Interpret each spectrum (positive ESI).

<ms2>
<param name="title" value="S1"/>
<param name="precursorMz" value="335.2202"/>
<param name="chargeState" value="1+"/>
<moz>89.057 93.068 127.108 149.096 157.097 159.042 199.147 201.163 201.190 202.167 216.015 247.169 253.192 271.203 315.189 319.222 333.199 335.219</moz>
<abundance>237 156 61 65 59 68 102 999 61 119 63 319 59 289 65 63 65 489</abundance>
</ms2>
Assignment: Fragment formulas: 271.203 C19H27O+, 201.163 C15H21+, 199.147 C15H19+. Ion formula C20H31O4+; adduct and structure open. Elutes at 6.8 min.

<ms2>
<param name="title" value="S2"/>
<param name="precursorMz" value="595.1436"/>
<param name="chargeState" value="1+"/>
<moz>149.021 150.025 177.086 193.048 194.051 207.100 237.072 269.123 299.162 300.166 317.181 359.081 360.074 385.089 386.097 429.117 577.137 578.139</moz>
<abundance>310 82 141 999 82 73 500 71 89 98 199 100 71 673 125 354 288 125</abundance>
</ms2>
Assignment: C21H21F2N10O9+ fits the precursor and fragments; [M+H]+ of C21H20F2N10O9. Structure not assigned. Elutes at 7.0 min.

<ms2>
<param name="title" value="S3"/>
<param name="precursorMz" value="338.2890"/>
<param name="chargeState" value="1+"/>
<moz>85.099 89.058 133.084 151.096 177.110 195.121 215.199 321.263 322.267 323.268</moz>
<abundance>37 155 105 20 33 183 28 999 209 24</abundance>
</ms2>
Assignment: Ion formula C17H40NO5+; adduct and structure open. Another ion of the same compound would help confirm this. Elutes at 7.5 min.

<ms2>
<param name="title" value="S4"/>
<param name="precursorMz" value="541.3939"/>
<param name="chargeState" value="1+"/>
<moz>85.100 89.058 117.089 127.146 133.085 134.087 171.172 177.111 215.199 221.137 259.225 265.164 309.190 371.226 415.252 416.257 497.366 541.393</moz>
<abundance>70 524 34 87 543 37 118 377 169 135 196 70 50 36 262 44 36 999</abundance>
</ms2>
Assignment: Ion formula C27H57O10+; adduct and structure open. Another ion of the same compound would help confirm this. Elutes at 7.6 min.

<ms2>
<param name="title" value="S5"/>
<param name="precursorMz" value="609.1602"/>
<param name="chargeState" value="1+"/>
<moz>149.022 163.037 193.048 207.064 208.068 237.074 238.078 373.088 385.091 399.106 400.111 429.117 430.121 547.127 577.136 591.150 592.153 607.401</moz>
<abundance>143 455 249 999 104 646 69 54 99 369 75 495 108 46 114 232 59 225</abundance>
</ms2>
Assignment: Likely formula C31H28O13 ([M+H]+, ion C31H29O13+). Elutes at 7.9 min.

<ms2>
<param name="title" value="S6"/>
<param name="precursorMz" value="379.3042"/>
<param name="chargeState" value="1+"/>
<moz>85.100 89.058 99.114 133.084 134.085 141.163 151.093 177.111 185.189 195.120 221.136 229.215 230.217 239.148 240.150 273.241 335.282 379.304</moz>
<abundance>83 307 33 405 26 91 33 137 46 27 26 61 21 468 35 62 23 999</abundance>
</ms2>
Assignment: Likely formula C20H42O6 ([M+H]+, ion C20H43O6+). Likely class: Organooxygen compounds. Elutes at 7.9 min.
Chance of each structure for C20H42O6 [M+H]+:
  2-[2-[2-[2-(2-decoxyethoxy)ethoxy]ethoxy]ethoxy]ethanol, CCCCCCCCCCOCCOCCOCCOCCOCCO: 43%
  CCCCCCCCC(C)OCCOCCOCCOCCOCCO: 17%
  CCCCCCC(C)CCOCCOCCOCCOCCOCCO: 4%
  other: 36%

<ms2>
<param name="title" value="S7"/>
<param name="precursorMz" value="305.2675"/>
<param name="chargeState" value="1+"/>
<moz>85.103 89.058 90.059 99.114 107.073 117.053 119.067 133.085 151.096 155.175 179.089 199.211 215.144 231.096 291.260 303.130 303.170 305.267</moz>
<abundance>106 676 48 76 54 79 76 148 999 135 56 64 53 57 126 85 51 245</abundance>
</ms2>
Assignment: Fragment formulas: 151.096 C6H15O4+, 117.053 C5H9O3+. Likely formula C17H36O4 ([M+H]+, ion C17H37O4+). Elutes at 8.4 min.
Chance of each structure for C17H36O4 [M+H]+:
  2-[2-(2-undecoxyethoxy)ethoxy]ethanol, CCCCCCCCCCCOCCOCCOCCO: 29%
  2-[2-[2-(3-methyldecoxy)ethoxy]ethoxy]ethanol, CCCCCCCC(C)CCOCCOCCOCCO: 8%
  2-[2-[2-(2-methyldecoxy)ethoxy]ethoxy]ethanol, CCCCCCCCC(C)COCCOCCOCCO: 4%
  2-[2-[2-(2-ethylnonoxy)ethoxy]ethoxy]ethanol, CCCCCCCC(CC)COCCOCCOCCO: 3%
  other: 56%

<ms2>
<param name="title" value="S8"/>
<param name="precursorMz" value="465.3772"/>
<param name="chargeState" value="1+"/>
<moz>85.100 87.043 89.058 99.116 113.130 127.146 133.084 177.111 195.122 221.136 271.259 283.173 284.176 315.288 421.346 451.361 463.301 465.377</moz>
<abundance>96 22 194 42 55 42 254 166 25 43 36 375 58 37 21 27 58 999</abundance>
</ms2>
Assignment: Main product ions: 451.361 C24H51O7+, 315.288 C19H39O3+, 283.173 C12H27O7+, 195.122 C8H19O5+, 99.116 C7H15+, 85.100 C6H13+. Likely formula C25H52O7 ([M+H]+, ion C25H53O7+). Elutes at 8.9 min.
Chance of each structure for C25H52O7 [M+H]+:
  CCCCCCCCCCCCCOCCOCCOCCOCCOCCOCCO: 34%
  CC(C)CCCCCCCCCCOCCOCCOCCOCCOCCOCCO: 13%
  other: 53%

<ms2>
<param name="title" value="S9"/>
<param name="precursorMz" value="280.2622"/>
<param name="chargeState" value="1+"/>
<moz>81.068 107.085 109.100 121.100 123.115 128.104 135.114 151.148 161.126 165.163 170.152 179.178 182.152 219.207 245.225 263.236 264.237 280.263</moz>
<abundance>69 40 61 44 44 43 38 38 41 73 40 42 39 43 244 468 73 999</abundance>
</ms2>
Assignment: Ion formula C18H34NO+; adduct and structure open. Elutes at 9.3 min.

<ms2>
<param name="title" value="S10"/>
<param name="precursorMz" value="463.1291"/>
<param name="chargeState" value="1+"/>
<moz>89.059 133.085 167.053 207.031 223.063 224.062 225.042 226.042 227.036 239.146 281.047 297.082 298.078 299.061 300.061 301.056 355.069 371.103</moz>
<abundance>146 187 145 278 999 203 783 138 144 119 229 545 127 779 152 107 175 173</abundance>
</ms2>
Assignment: Ion formula C23H22F3N2O3S+; adduct and structure open. Elutes at 9.5 min.

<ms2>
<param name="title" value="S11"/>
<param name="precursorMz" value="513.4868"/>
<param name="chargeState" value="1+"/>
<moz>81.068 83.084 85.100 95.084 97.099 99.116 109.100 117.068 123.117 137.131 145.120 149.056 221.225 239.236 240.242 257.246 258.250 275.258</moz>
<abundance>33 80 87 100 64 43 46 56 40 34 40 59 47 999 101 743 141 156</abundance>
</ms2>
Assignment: Ion formula C32H65O4+; adduct and structure open. Elutes at 10.4 min.

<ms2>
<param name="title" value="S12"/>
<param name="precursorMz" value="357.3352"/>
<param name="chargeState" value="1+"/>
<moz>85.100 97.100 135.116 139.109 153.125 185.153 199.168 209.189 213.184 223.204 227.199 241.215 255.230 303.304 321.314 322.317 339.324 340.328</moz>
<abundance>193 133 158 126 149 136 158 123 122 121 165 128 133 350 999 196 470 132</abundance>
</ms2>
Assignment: Assigned ions: 339.324 C22H43O2+, 321.314 C22H41O+, 303.304 C22H39+, 227.199 C14H27O2+, 135.116 C10H15+, 85.100 C6H13+. Ion formula C22H45O3+; adduct and structure open. Elutes at 10.5 min.

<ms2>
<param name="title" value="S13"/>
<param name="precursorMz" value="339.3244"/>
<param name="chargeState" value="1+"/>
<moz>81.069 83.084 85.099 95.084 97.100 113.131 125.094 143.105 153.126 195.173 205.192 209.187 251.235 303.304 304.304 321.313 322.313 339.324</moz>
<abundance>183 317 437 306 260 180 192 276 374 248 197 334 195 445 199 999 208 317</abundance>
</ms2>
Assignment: Ion formula C22H43O2+; adduct and structure open. Elutes at 10.5 min.

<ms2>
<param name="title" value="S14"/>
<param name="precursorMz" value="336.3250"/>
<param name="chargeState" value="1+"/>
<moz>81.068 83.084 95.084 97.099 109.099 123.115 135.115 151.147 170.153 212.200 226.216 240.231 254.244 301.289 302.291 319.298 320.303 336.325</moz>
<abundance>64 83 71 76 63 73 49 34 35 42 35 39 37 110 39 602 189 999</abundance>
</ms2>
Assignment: Ion formula C22H42NO+; adduct and structure open. Elutes at 11.0 min.

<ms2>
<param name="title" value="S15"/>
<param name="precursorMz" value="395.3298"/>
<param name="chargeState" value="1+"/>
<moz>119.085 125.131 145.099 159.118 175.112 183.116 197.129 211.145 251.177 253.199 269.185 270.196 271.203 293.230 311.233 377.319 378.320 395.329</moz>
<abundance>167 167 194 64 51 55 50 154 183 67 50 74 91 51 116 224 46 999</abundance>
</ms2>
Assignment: Fragments: 377.319 C28H41+, 271.203 C19H27O+, 251.177 C19H23+, 145.099 C11H13+, 125.131 C9H17+, 119.085 C9H11+. Ion formula C28H43O+; adduct and structure open. Elutes at 11.0 min.
Chance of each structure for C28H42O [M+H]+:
  dehydroergosterol, CC(C)C(C)C=CC(C)C1CCC2C3=CC=C4CC(O)CCC4(C)C3=CCC21C: 14%
  24-methylcholesta-5,7,14,22-tetraen-3beta-ol, CC(C)C(C)C=CC(C)C1CC=C2C3=CC=C4CC(O)CCC4(C)C3CCC21C: 10%
  CC(C)C(C)C=CC(C)C1CCC2C3=CC=C4CC(O)C=CC4(C)C3CCC21C: 8%
  other: 68%

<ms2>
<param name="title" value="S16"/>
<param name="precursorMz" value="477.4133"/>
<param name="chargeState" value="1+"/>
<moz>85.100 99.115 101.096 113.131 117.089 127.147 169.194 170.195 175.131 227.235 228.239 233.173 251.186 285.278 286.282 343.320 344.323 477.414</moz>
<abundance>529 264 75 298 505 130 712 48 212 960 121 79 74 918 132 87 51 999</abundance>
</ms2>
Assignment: Assigned ions: 285.278 C18H37O2+, 227.235 C15H31O+, 169.194 C12H25+. Likely formula C27H56O6 ([M+H]+, ion C27H57O6+). Likely class: Organooxygen compounds. Elutes at 11.2 min.
Chance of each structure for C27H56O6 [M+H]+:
  CCCCCCCCCCCCOC(C)COC(C)COC(C)COC(C)COC(C)CO: 12%
  CCCCCCCCCCCCOCC(C)OCC(C)OCC(C)OCC(C)OCC(C)O (in silico): 10%
  other: 78%

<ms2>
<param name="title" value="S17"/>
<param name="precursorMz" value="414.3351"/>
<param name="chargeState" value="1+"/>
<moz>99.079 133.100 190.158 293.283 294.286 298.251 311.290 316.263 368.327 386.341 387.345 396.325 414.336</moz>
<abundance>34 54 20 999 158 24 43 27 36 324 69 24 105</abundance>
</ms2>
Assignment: Ion formula C27H44NO2+; adduct and structure open. Elutes at 11.2 min.

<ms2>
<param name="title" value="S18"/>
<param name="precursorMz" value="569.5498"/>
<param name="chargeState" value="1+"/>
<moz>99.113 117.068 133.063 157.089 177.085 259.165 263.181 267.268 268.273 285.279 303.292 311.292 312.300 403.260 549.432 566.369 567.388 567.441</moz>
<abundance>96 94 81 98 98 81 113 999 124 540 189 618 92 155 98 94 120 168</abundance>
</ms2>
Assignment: Ion formula C36H73O4+; adduct and structure open. Elutes at 11.3 min.

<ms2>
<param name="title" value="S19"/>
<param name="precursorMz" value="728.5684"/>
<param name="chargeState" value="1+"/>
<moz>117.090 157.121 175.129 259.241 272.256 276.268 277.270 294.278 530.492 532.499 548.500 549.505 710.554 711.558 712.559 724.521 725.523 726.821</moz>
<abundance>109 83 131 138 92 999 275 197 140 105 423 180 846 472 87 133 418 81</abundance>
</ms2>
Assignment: Main product ions: 710.554 C41H76NO8+, 548.500 C35H66NO3+, 294.278 C19H36NO+, 276.268 C19H34N+. [M+H]+ of HexCer 35:2;O3, C41H77NO9. Elutes at 12.1 min.

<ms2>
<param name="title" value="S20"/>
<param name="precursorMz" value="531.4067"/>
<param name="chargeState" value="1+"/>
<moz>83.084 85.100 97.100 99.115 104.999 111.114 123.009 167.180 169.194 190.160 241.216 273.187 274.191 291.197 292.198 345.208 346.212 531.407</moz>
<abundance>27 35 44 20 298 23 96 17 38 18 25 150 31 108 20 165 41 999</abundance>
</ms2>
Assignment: Fragment formulas: 345.208 C18H33O4S+, 291.197 C15H31O3S+, 273.187 C15H29O2S+, 169.194 C12H25+, 104.999 C3H5O2S+, 97.100 C7H13+. [M+H]+ of C30H58O5S; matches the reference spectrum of CCCCCCCCCCCCOC(=O)CCSCCC(=O)OCCCCCCC(O)CCCCC. Branching and double-bond position are not determined by this spectrum. Elutes at 12.6 min.

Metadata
Source given for the study: Sediment community
Mass spectrometer: maXis
Run details: method: maXis; material: sediment extract; extract: ethyl acetate
Study: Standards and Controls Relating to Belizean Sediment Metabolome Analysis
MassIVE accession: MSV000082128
